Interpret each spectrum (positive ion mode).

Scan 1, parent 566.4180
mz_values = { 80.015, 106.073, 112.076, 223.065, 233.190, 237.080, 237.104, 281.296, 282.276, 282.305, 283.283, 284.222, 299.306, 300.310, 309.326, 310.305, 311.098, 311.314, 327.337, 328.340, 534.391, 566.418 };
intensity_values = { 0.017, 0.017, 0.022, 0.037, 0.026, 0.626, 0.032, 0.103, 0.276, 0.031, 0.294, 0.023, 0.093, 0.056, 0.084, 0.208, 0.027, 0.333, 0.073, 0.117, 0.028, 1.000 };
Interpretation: Unassigned. Retention time: 12.4 min.

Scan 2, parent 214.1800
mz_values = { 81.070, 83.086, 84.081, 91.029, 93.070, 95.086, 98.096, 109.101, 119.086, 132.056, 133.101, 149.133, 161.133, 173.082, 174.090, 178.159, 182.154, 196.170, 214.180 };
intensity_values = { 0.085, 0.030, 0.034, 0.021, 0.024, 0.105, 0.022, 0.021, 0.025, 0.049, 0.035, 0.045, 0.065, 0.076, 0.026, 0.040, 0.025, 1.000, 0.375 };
ion = ["C6H9+", "", "", "", "", "C7H11+", "", "", "", "", "", "C11H17+", "C12H17+", "", "", "C12H20N+", "", "C12H22NO+", "C12H24NO2+ precursor"]
Interpretation: The ion is C12H24NO2+. Confidence 1.00. Retention time: 12.1 min.

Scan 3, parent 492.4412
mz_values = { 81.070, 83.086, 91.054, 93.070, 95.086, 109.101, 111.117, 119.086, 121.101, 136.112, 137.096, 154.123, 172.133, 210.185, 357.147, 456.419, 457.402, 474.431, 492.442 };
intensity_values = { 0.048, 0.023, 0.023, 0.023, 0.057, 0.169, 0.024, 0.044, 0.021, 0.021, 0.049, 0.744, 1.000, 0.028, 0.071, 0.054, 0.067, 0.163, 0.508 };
ion = ["C6H9+", "C6H11+", "", "C7H9+", "C7H11+", "C8H13+", "C8H15+", "", "C9H13+", "", "", "C9H16NO+", "C9H18NO2+", "", "", "", "", "", "C31H58NO3+ precursor"]
Interpretation: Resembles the [M+H]+ spectrum of FA 22:1 amide of gamma-aminobutyric acid (m/z 424.3785); the precursor differs by +C5H8. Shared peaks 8, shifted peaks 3. That gives C31H57NO3 ([M+H]+). The scaffold is a hypothesis. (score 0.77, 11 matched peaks). Retention time: 12.7 min.

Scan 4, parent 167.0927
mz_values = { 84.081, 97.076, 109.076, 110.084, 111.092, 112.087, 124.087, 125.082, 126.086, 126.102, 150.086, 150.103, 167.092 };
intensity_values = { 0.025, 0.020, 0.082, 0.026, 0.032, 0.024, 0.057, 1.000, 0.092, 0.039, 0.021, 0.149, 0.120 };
ion = ["", "", "C6H9N2+", "", "", "", "C6H10N3+", "C5H9N4+", "", "", "", "", "C7H11N4O+ precursor"]
Interpretation: Ion C7H11N4O+, likely [M+H]+ of C7H10N4O; structure open. Confidence 0.94. Retention time: 12.5 min.
Ranked candidates for C7H10N4O [M+H]+: CC(=O)Nc1nc(C)nc(C)n1 (in silico) (0.06); CC(=O)Nc1nnc(C)c(C)n1 (in silico) (0.05); N-[6-(methylamino)pyrimidin-4-yl]acetamide, CNc1cc(NC(C)=O)ncn1 (0.04); none of these (0.85)

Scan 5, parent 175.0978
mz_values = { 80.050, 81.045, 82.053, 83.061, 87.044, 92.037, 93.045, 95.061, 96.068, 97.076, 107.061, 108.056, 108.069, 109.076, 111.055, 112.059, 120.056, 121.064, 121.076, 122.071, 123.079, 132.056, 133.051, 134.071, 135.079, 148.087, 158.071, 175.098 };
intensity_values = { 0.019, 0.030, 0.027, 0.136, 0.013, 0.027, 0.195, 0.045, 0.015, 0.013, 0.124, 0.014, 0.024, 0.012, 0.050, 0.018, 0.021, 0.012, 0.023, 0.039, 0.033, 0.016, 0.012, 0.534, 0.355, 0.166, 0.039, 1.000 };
ion = ["", "C4H5N2+", "", "C4H7N2+", "", "", "C5H5N2+", "C5H7N2+", "", "", "C6H7N2+", "", "", "", "", "", "", "", "C7H9N2+", "C6H8N3+", "", "", "", "C7H8N3+", "C7H9N3+•", "C8H10N3+", "C9H8N3+", "C9H11N4+ precursor"]
Interpretation: The ion is C9H11N4+. Confidence 0.97. Retention time: 12.8 min.

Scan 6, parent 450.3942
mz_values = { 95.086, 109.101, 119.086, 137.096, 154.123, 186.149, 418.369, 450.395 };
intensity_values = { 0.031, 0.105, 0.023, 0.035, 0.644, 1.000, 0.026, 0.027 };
ion = ["", "C8H13+", "", "", "C9H16NO+", "C10H20NO2+", "", "C28H52NO3+ precursor"]
Interpretation: The ion is C28H52NO3+. Confidence 1.00. Retention time: 12.1 min.

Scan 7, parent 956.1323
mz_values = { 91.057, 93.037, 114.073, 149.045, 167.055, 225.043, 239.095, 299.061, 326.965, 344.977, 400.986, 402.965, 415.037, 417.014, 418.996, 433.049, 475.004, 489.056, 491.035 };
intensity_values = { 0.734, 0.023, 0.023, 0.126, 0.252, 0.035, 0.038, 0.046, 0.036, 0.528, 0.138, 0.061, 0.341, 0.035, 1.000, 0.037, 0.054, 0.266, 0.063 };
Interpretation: Unassigned. Retention time: 12.5 min.

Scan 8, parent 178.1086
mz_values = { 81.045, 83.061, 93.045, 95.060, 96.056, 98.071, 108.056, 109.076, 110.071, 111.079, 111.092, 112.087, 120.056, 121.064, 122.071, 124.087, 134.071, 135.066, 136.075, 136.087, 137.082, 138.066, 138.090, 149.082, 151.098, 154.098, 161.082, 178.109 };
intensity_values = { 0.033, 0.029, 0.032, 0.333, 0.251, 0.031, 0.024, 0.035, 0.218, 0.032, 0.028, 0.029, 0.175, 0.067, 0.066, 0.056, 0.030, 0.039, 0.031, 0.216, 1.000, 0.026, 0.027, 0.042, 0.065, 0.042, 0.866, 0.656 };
ion = ["", "", "", "C5H7N2+", "C4H6N3+", "", "", "", "C5H8N3+", "", "", "", "C6H6N3+", "", "C6H8N3+", "C6H10N3+", "", "", "", "C7H10N3+", "C6H9N4+", "", "", "C7H9N4+", "C7H11N4+", "", "C8H9N4+", "C8H12N5+ precursor"]
Interpretation: The ion is C8H12N5+. Confidence 1.00. Retention time: 12.8 min.

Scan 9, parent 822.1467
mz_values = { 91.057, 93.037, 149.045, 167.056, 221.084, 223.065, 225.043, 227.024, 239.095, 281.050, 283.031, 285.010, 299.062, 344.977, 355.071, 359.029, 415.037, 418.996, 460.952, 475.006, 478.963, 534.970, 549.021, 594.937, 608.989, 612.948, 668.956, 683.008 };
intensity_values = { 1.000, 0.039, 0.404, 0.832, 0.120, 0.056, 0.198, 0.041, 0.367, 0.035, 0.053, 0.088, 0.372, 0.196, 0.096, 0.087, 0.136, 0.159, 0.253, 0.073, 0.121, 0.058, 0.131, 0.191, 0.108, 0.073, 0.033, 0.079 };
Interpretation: No confident match or formula. Retention time: 12.7 min.

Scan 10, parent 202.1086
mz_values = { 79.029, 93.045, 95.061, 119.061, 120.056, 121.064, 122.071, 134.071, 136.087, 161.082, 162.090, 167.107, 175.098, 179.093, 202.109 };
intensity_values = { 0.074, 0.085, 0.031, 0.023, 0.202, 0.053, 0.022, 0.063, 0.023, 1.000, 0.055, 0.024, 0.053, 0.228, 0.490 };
ion = ["C4H3N2+", "C5H5N2+", "", "", "C6H6N3+", "", "", "C7H8N3+", "", "C8H9N4+", "", "", "C9H11N4+", "", "C10H12N5+ precursor"]
Interpretation: The ion is C10H12N5+. Confidence 0.99. Retention time: 12.5 min.

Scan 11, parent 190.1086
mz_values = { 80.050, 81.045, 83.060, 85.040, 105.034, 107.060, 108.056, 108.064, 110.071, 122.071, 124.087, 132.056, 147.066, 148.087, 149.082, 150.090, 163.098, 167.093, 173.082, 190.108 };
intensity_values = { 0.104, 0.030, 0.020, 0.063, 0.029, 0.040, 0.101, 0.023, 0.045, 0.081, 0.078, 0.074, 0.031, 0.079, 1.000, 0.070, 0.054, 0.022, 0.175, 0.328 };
ion = ["C5H6N+", "", "", "", "", "", "C5H6N3+", "", "C5H8N3+", "C6H8N3+", "C6H10N3+", "C7H6N3+", "", "C8H10N3+", "C7H9N4+", "", "C8H11N4+", "", "C9H9N4+", "C9H12N5+ precursor"]
Interpretation: The ion is C9H12N5+. Confidence 0.99. Retention time: 12.8 min.

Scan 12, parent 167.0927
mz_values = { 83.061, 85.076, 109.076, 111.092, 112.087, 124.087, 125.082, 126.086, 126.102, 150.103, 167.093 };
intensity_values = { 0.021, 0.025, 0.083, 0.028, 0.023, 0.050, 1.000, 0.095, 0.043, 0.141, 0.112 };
ion = ["", "", "C6H9N2+", "", "", "C6H10N3+", "C5H9N4+", "", "", "", "C7H11N4O+ precursor"]
Interpretation: Ion C7H11N4O+, likely [M+H]+ of C7H10N4O; structure open. Class: Organonitrogen compounds. Confidence 0.94. Retention time: 11.9 min.
Ranked candidates for C7H10N4O [M+H]+: CC(=O)Nc1nc(C)nc(C)n1 (in silico) (0.06); CC(=O)Nc1nnc(C)c(C)n1 (in silico) (0.05); N-[6-(methylamino)pyrimidin-4-yl]acetamide, CNc1cc(NC(C)=O)ncn1 (0.04); none of these (0.85)

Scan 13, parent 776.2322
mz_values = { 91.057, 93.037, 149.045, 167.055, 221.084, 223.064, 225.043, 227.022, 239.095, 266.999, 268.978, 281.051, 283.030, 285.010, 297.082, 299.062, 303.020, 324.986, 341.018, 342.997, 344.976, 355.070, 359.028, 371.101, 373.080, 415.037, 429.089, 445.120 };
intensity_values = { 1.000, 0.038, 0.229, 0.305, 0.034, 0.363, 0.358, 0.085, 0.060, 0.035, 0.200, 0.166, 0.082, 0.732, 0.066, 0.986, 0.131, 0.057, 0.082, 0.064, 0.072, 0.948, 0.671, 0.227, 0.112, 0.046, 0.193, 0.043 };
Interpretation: Unknown. Retention time: 12.8 min.

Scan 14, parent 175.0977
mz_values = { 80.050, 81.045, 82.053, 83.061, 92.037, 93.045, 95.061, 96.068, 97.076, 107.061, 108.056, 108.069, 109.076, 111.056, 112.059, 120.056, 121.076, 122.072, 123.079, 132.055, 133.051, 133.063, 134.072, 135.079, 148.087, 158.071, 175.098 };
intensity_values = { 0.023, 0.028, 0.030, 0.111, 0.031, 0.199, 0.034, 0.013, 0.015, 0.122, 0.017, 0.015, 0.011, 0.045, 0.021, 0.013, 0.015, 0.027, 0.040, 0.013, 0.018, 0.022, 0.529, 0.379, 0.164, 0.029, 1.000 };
ion = ["C5H6N+", "C4H5N2+", "", "C4H7N2+", "", "C5H5N2+", "C5H7N2+", "", "", "C6H7N2+", "", "", "", "", "", "", "", "C6H8N3+", "", "", "", "", "C7H8N3+", "C7H9N3+•", "C8H10N3+", "C9H8N3+", "C9H11N4+ precursor"]
Interpretation: The ion is C9H11N4+. Confidence 0.97. Retention time: 12.2 min.

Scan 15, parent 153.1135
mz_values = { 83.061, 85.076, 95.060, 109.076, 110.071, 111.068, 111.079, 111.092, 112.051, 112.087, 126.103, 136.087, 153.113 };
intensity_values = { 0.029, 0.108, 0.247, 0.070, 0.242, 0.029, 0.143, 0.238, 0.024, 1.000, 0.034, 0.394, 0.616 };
ion = ["", "C4H9N2+", "C5H7N2+", "C6H9N2+", "C5H8N3+", "", "", "C6H11N2+", "", "C5H10N3+", "", "C7H10N3+", "C7H13N4+ precursor"]
Interpretation: The ion is C7H13N4+. Confidence 1.00. Retention time: 12.9 min.

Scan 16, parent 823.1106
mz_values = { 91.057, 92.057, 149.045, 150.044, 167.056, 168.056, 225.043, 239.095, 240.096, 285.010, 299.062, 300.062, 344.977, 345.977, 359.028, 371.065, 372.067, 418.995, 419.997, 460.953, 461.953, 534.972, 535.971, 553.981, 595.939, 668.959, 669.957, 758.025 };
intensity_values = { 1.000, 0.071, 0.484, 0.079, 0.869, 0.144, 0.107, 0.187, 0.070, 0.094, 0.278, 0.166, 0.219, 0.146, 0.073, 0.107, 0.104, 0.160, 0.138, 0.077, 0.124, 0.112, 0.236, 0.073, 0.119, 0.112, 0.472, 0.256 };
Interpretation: No annotation. Retention time: 12.8 min.

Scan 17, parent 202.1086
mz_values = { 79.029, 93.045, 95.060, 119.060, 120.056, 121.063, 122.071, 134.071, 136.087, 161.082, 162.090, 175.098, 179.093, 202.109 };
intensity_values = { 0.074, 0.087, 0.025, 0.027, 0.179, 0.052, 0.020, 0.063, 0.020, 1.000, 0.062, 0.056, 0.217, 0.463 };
ion = ["C4H3N2+", "C5H5N2+", "", "", "C6H6N3+", "", "", "C7H8N3+", "", "C8H9N4+", "", "C9H11N4+", "", "C10H12N5+ precursor"]
Interpretation: The ion is C10H12N5+. Confidence 0.99. Retention time: 12.9 min.

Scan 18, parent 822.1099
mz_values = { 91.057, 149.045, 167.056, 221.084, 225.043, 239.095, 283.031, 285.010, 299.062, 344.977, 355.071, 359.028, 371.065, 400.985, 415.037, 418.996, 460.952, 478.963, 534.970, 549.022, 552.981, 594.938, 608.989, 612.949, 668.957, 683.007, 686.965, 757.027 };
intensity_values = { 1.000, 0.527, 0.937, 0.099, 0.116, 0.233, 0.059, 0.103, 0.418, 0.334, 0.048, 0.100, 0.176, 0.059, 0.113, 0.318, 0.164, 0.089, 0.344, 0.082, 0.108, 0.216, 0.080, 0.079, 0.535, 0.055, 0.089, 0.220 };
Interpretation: No annotation. Retention time: 12.8 min.

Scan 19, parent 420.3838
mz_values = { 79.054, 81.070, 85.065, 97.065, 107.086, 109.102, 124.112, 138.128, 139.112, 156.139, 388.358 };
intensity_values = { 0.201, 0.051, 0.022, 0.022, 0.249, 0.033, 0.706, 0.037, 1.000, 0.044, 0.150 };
ion = ["C6H7+", "C6H9+", "", "", "C8H11+", "", "C8H14N+", "", "C9H15O+", "C9H18NO+", "C26H46NO+"]
Interpretation: Ion C27H50NO2+, likely [M+H]+ of C27H49NO2; structure open. Confidence 0.78. Retention time: 12.3 min.

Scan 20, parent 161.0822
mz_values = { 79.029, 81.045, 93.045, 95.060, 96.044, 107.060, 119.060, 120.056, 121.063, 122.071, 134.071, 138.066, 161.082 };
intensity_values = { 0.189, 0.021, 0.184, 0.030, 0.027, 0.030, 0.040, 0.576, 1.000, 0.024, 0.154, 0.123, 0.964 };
ion = ["C4H3N2+", "", "C5H5N2+", "", "", "", "", "C6H6N3+", "C6H7N3+•", "", "C7H8N3+", "", "C8H9N4+ precursor"]
Interpretation: The ion is C8H9N4+. Confidence 1.00. Retention time: 12.3 min.

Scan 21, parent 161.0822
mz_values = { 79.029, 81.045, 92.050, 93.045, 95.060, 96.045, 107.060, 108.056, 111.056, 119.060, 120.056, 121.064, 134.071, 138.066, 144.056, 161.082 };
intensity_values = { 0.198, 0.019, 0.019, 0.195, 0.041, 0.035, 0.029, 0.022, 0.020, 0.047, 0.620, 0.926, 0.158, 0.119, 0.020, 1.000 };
ion = ["C4H3N2+", "", "", "C5H5N2+", "C5H7N2+", "", "", "", "", "C7H7N2+", "C6H6N3+", "C6H7N3+•", "C7H8N3+", "", "", "C8H9N4+ precursor"]
Interpretation: The ion is C8H9N4+. Confidence 1.00. Retention time: 12.7 min.

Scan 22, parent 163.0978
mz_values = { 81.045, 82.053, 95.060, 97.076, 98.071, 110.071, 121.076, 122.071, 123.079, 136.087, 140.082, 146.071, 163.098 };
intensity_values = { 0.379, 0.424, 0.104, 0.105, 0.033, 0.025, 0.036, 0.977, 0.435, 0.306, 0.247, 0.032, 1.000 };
ion = ["C4H5N2+", "", "C5H7N2+", "C5H9N2+", "", "", "", "C6H8N3+", "C6H9N3+•", "C7H10N3+", "", "", "C8H11N4+ precursor"]
Interpretation: The ion is C8H11N4+. Confidence 1.00. Retention time: 12.2 min.

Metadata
Source given for the study: environmental samples
Instrument: Q Exactive
Study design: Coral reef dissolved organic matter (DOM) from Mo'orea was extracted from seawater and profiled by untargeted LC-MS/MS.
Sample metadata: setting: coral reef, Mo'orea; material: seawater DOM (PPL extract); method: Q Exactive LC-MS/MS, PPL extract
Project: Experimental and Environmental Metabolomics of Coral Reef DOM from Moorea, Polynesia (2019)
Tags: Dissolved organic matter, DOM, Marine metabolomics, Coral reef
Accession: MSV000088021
